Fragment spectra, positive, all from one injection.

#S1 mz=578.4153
Major (33-100%)	184.074 [C5H15NO4P+], 578.420 [C30H61NO7P+ (precursor)]
Moderate (8-33%)	104.108 [C5H14NO+], 560.409 [C30H59NO6P+ (loss of H2O)]
Minor (0-8%)	86.098 [C5H12N+], 125.000 [C2H6O4P+]
Which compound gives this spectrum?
LPC 22:1, C30H60NO7P, [M+H]+; lysophosphatidylcholine by its class-specific fragments. Observed at 9.4 min.

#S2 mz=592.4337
Major (33-100%)	184.073 [C5H15NO4P+], 592.429 [C31H63NO7P+ (precursor)]
Moderate (8-33%)	104.108 [C5H14NO+], 574.423 [C31H61NO6P+ (loss of H2O)]
Minor (0-8%)	86.099, 125.003, 185.090, 258.116, 590.588
What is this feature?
[M+H]+ of LPC 23:1, C31H62NO7P (rule-based lipid annotation). The chain is known only by its carbons and double bonds. Observed at 9.6 min.

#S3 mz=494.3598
Major (33-100%)	322.348 [C22H44N+], 340.358 [C22H46NO+], 494.360 [C25H53NO6P+ (precursor)]
Moderate (8-33%)	476.349 [C25H51NO5P+ (loss of H2O)]
Minor (0-8%)	420.324 [C22H47NO4P+ (loss of C3H6O2)]
What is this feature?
Lipid LPE O-20:1 (C25H52NO6P, [M+H]+); chains and positions are not fixed. Observed at 9.7 min.

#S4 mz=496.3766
Major (33-100%)	453.336 [C23H50O6P+ (loss of C2H5N)], 478.364 [C25H53NO5P+ (loss of H2O)]
Moderate (8-33%)	62.063, 75.046, 155.011 [C3H8O5P+], 184.073 [C5H15NO4P+], 355.357 [C23H47O2+]
Minor (0-8%)	57.072, 71.088, 98.987, 142.029, 313.278, 419.353, 435.321, 453.679
What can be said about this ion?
Ion formula C25H55NO6P+; adduct and structure open. Observed at 9.8 min.

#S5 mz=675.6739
Major (33-100%)	303.306 [C22H39+], 321.317 [C22H41O+], 338.343 [C22H44NO+]
Minor (0-8%)	135.118 [C10H15+], 149.133 [C11H17+], 675.679 [C44H87N2O2+ (precursor)]
What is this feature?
Ion formula C44H87N2O2+; adduct and structure open. Observed at 9.8 min.

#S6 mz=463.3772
Major (33-100%)	445.368 [C29H49O3+ (loss of H2O)]
Moderate (8-33%)	137.061 [C8H9O2+], 167.070 [C9H11O3+], 177.092 [C11H13O2+], 179.070 [C10H11O3+], 403.359 [C27H47O2+ (loss of C2H4O2)], 417.375 [C28H49O2+ (loss of CH2O2)], 427.357 [C29H47O2+ (loss of 2 H2O)], 463.380 [C29H51O4+ (precursor)]
Minor (0-8%)	151.073, 385.347 [C27H45O+ (loss of C2H6O3)]
Best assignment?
Likely formula C29H50O4 ([M+H]+, ion C29H51O4+). Observed at 9.8 min.
Structure candidates for C29H50O4 [M+H]+, most likely first: CC1=C(C)C(=O)C2(CCC(C)(O)CCCC(C)CCCC(C)CCCC(C)C)OC2(C)C1=O, p=12%; Alpha-Tocospiro A, CC(=O)C1(O)C(C)=C(C)C(=O)C12CCC(C)(CCCC(C)CCCC(C)CCCC(C)C)O2, p=11%; CC1=C(CCC(C)(O)CCCC(C)CCCC(C)CCCC(C)C)C(=O)C2(C)OC2(C)C1=O, p=11%; CC(=O)C12OC(C)(CCCC(C)CCCC(C)CCCC(C)C)CCC1(O)C(=O)C(C)=C2C, p=5%; CC1=C2CCC(C)(CCCC(C)CCCC(C)CCCC(C)C)OC23OC3(C)C(C)(O)C1=O, p=3%; not listed, p=58%

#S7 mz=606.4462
Major (33-100%)	184.074 [C5H15NO4P+], 606.451 [C32H65NO7P+ (precursor)]
Moderate (8-33%)	104.108 [C5H14NO+], 588.439 [C32H63NO6P+ (loss of H2O)]
Minor (0-8%)	125.000 [C2H6O4P+]
Which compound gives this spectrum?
Lipid: LPC 24:1 (C32H64NO7P, [M+H]+). Observed at 9.8 min.

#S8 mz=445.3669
Major (33-100%)	139.076 [C8H11O2+], 307.300 [C21H39O+], 417.370, 445.370 [C29H49O3+ (precursor)]
Moderate (8-33%)	69.072, 81.071 [C6H9+], 83.087 [C6H11+], 93.071 [C7H9+], 95.087 [C7H11+], 97.102 [C7H13+], 107.087 [C8H11+], 121.102 [C9H13+], 135.118 [C10H15+], 149.133 [C11H17+], 151.075 [C9H11O2+], 163.150 [C12H19+], 165.056 [C9H9O3+], 165.091 [C10H13O2+], 193.086 [C11H13O3+], 289.289 [C21H37+], 427.357 [C29H47O2+ (loss of H2O)]
Minor (0-8%)	399.365 [C28H47O+ (loss of CH2O2)]
Identity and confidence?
Ion formula C29H49O3+; adduct and structure open. Observed at 9.9 min.
Structure candidates for C29H48O3 [M+H]+, most likely first: CC(=CCC1=C(C)C(=O)C2(C)OC2(C)C1=O)CCCC(C)CCCC(C)CCCC(C)C, p=7%; Cc1c(C)c2c(c(C=O)c1O)CCC(C)(CCCC(C)CCCC(C)CCCC(C)C)O2, p=4%; not listed, p=89%

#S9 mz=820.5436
Major (33-100%)	637.478, 761.470 [C41H71NaO9P+ (loss of C3H9N)], 820.543 [C44H80NNaO9P+ (precursor)]
Which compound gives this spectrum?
Likely formula C44H80NO9P ([M+Na]+, ion C44H80NNaO9P+). Observed at 9.9 min.

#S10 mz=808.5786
Major (33-100%)	184.074 [C5H15NO4P+], 790.576 [C46H81NO7P+ (loss of H2O)], 808.585 [C46H83NO8P+ (precursor)]
Identity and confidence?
Likely formula C46H82NO8P ([M+H]+, ion C46H83NO8P+). Observed at 9.9 min.

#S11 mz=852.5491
Major (33-100%)	184.074 [C5H15NO4P+], 834.589
Moderate (8-33%)	818.569
Minor (0-8%)	185.076
Identity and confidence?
phosphatidylcholine; PC 42:11; C50H78NO8P; [M+H]+. Observed at 9.9 min.

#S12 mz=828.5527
Major (33-100%)	184.074 [C5H15NO4P+], 828.557 [C48H79NO8P+ (precursor)]
Moderate (8-33%)	810.586
Minor (0-8%)	794.572
Which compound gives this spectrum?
PC 40:9, C48H78NO8P, [M+H]+; phosphatidylcholine by its class-specific fragments. Observed at 10.0 min.

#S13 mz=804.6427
Major (33-100%)	184.074 [C5H15NO4P+], 786.593
Moderate (8-33%)	185.077
Minor (0-8%)	186.078
Annotation?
[M+H]+ of PC 37:0, C45H90NO8P (rule-based lipid annotation). Observed at 10.1 min.

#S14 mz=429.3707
Major (33-100%)	165.092 [C10H13O2+], 429.375 [C29H49O2+ (precursor)]
Moderate (8-33%)	137.097 [C9H13O+], 149.097 [C10H13O+], 163.112 [C11H15O+], 177.092 [C11H13O2+], 191.107 [C12H15O2+], 205.123 [C13H17O2+]
Minor (0-8%)	175.113 [C12H15O+], 201.127 [C14H17O+], 219.138 [C14H19O2+], 401.343 [C27H45O2+ (loss of C2H4)]
What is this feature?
Ion formula C29H49O2+; adduct and structure open. Observed at 10.1 min.
Structure candidates, most likely first: Cc1c(C)c2c(c(C)c1O)C=CC(C)(CCCC(C)CCCC(C)CCCC(C)C)O2 as [M+H]+, p=12%; Tocopherylquinone, CC1=C(C)C(=O)C(CCC(C)(O)CCCC(C)CCCC(C)CCCC(C)C)=C(C)C1=O as [M+H-H2O]+, p=9%; Cc1c(C)c2c(c(C)c1O)CCC(C)(CCCC(C)CCCC(C)CCCC(C)(C)O)O2 as [M+H-H2O]+, p=4%; 13-hydroxy-alpha-tocopherol, Cc1c(C)c2c(c(C)c1O)CCC(C)(CCCC(C)CCCC(C)CCCC(C)CO)O2 as [M+H-H2O]+, p=3%; not listed, p=72%

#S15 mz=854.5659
Major (33-100%)	184.074 [C5H15NO4P+], 854.569 [C50H81NO8P+ (precursor)]
Moderate (8-33%)	836.607
Annotation?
Level 3: PC 42:10 | C50H80NO8P | [M+H]+. Observed at 10.1 min.

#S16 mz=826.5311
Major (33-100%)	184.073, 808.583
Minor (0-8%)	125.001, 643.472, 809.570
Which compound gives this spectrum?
Ion formula C46H78NNaO8P+; adduct and structure open. Another ion of the same compound would help confirm this. Observed at 10.1 min.

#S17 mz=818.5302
Major (33-100%)	184.073 [C5H15NO4P+], 818.533 [C46H77NO9P+ (precursor)]
Minor (0-8%)	185.080 [C9H13O4+], 800.622, 816.050
Best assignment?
Lipid PC 38:8;O (C46H76NO9P, [M+H]+); chains and positions are not fixed. Observed at 10.2 min.

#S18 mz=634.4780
Major (33-100%)	634.481 [C34H69NO7P+ (precursor)]
Moderate (8-33%)	184.073 [C5H15NO4P+], 616.471 [C34H67NO6P+ (loss of H2O)]
Minor (0-8%)	86.098 [C5H12N+], 104.107 [C5H14NO+], 125.000 [C2H6O4P+]
Best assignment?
Likely formula C34H68NO7P ([M+H]+, ion C34H69NO7P+). Observed at 10.2 min.

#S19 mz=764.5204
Major (33-100%)	623.501, 764.517 [C43H75NO8P+ (precursor)]
Moderate (8-33%)	184.074 [C5H15NO4P+]
Minor (0-8%)	295.261, 393.242, 623.562, 624.528, 625.617, 746.532
What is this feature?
The ion is best explained as C43H75NO8P+. Observed at 10.3 min.

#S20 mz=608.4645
Major (33-100%)	184.074 [C5H15NO4P+], 608.467 [C32H67NO7P+ (precursor)]
Moderate (8-33%)	104.108 [C5H14NO+], 590.456 [C32H65NO6P+ (loss of H2O)]
Minor (0-8%)	86.098, 125.001 [C2H6O4P+], 425.400 [C27H53O3+], 531.382 [C29H56O6P+ (loss of C3H11NO)]
Best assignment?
LPC 24:0, C32H66NO7P, [M+H]+; lysophosphatidylcholine by its class-specific fragments. Observed at 10.3 min.

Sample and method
Sample origin: Homo sapiens
Acquired on: Q-Tof Premier
Study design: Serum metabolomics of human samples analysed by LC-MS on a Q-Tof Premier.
Material: serum
Method: Q-Tof Premier
Data set: serum metabolomics
